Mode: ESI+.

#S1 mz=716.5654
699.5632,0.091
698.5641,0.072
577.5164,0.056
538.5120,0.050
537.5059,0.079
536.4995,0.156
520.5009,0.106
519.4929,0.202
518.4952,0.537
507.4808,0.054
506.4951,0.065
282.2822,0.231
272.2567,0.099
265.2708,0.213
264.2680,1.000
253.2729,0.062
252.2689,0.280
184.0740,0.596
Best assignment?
C40H77NO9, [M+H]+: HexCer 34:1;O3 or an isomer (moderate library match). tR 640 s.
Fragment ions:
- m/z 252.2689 C17H34N+
- m/z 264.2680 C18H34N+
- m/z 272.2567 C16H34NO2+
- m/z 506.4951 C33H64NO2+
- m/z 536.4995 C34H66NO3+ loss of C6H12O6

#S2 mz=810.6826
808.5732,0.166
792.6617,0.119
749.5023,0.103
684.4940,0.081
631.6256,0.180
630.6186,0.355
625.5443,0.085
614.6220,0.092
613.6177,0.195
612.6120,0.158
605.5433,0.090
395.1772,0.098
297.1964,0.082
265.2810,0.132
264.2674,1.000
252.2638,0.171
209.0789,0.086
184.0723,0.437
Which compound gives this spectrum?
Lipid: HexCer 18:1;O2/24:1 (C48H91NO8, [M+H]+). Double-bond positions are not determined. tR 748 s.
Fragment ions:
- m/z 209.0789 C11H13O4+
- m/z 264.2674 C18H34N+
- m/z 605.5433 C39H73O4+
- m/z 612.6120 C42H78NO+ loss of C6H14O7
- m/z 625.5443 C38H73O6+ loss of C10H19NO2
- m/z 630.6186 C42H80NO2+ loss of C6H12O6

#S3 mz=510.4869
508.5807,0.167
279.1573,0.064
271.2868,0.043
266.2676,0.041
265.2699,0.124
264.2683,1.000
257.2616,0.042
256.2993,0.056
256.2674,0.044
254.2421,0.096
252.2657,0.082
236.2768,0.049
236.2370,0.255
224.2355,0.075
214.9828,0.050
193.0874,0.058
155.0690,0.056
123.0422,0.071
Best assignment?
Level 3: Cer 18:1;O2/14:0 | C32H63NO3 | [M+H]+. tR 678 s.
Fragment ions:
- m/z 155.0690 C8H11O3+
- m/z 224.2355 C15H30N+
- m/z 236.2370 C16H30N+
- m/z 252.2657 C17H34N+
- m/z 256.2993 C17H38N+
- m/z 264.2683 C18H34N+

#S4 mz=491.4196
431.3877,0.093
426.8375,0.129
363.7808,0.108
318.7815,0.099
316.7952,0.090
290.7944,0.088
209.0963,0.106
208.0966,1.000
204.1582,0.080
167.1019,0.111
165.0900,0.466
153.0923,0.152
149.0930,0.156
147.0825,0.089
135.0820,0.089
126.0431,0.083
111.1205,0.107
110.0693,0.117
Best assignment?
Composition C30H55N2O3+; not identified further. Likely class: Prenol lipids. Confidence 0.96. tR 659 s.
Fragment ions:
- m/z 149.0930 C5H13N2O3+
- m/z 165.0900 C10H13O2+
- m/z 204.1582 C10H22NO3+
- m/z 208.0966 C11H14NO3+
- m/z 209.0963 C15H13O+
- m/z 431.3877 C29H51O2+ loss of CH4N2O

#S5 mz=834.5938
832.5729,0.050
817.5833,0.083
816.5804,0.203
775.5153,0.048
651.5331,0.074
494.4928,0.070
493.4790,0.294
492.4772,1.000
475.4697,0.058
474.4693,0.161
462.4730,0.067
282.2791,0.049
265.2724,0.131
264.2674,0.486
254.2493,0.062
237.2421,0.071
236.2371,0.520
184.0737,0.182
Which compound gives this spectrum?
C44H84NO13+; most likely C44H83NO13 as [M+H]+. No structure assigned. Likely class: Sphingolipids. Confidence 0.99. tR 578 s.
Fragment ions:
- m/z 236.2371 C16H30N+
- m/z 254.2493 C16H32NO+
- m/z 264.2674 C18H34N+
- m/z 282.2791 C18H36NO+
- m/z 474.4693 C32H60NO+
- m/z 492.4772 C32H62NO2+
- m/z 494.4928 C32H64NO2+
- m/z 775.5153 C41H75O13+ loss of C3H9N
- m/z 816.5804 C44H82NO12+ loss of H2O

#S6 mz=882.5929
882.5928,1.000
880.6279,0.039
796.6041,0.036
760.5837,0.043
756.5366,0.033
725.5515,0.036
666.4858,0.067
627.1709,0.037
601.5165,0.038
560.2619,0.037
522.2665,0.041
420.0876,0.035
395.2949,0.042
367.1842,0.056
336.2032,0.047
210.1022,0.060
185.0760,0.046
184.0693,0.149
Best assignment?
Composition C46H85NNaO13+; not identified further. This ion alone may not settle the call. Confidence 0.96. tR 586 s.
Fragment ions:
- m/z 336.2032 C15H30NO7+
- m/z 395.2949 C27H39O2+
- m/z 522.2665 C25H41NNaO9+
- m/z 560.2619 C24H43NNaO12+
- m/z 666.4858 C36H69NNaO8+
- m/z 882.5928 C46H85NNaO13+ (precursor)

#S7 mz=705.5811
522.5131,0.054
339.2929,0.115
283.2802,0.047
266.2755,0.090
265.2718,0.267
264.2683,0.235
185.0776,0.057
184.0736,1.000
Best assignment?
Lipid SM 34:0;O2 (C39H81N2O6P, [M+H]+); chains and positions are not fixed. Confidence 0.94. tR 656 s.
Fragment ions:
- m/z 264.2683 C18H34N+

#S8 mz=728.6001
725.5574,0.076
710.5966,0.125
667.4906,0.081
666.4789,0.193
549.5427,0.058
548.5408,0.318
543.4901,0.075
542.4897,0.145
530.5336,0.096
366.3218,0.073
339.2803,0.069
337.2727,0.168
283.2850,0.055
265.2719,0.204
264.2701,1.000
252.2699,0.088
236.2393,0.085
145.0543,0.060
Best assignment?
HexCer 18:1;O2/18:0, C42H81NO8, [M+H]+; hexosylceramide by its class-specific fragments. tR 721 s.
Fragment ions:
- m/z 252.2699 C17H34N+
- m/z 264.2701 C18H34N+
- m/z 337.2727 C21H37O3+
- m/z 548.5408 C36H70NO2+ loss of C6H12O6
- m/z 710.5966 C42H80NO7+ loss of H2O

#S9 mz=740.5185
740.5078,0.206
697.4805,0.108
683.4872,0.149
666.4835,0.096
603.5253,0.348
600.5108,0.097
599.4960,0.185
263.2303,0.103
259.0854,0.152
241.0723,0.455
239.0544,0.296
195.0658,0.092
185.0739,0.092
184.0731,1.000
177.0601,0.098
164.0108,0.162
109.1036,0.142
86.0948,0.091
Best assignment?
Ion formula probably C41H75NO8P+. Confidence 0.75. tR 615 s.
Fragment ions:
- m/z 86.0948 C5H12N+
- m/z 164.0108 C4H7NO4P+
- m/z 195.0658 C10H11O4+
- m/z 600.5108 C35H71NO4P+ loss of C6H4O4
- m/z 666.4835 C38H69NO6P+ loss of C3H6O2
- m/z 697.4805 C39H70O8P+ loss of C2H5N

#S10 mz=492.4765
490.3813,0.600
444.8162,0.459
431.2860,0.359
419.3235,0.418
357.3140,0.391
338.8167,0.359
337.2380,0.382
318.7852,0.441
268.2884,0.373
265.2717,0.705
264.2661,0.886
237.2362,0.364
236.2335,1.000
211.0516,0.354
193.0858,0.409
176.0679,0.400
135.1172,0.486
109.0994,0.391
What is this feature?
Level 3: Cer 18:1;O2/14:0 | C32H63NO3 | [M+H-H2O]+. tR 681 s.
Fragment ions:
- m/z 109.0994 C8H13+
- m/z 135.1172 C10H15+
- m/z 264.2661 C18H34N+

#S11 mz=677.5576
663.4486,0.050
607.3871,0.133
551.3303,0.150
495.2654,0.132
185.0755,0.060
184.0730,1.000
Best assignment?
sphingomyelin; SM 32:0;O2; C37H77N2O6P; [M+H]+. Sum composition; the individual chains are not resolved. tR 527 s.

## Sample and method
Species: Homo sapiens
Instrument: maXis
Preparation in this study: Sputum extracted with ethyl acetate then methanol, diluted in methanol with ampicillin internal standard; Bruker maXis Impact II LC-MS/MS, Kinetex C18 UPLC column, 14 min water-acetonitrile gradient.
Clinical group: cystic fibrosis
Material: sputum
Extract: ethyl acetate and methanol
Method: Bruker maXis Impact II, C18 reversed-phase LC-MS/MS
Dataset: Longitudinal CF Sputum Samples
Tags: Cystic Fibrosis
Repository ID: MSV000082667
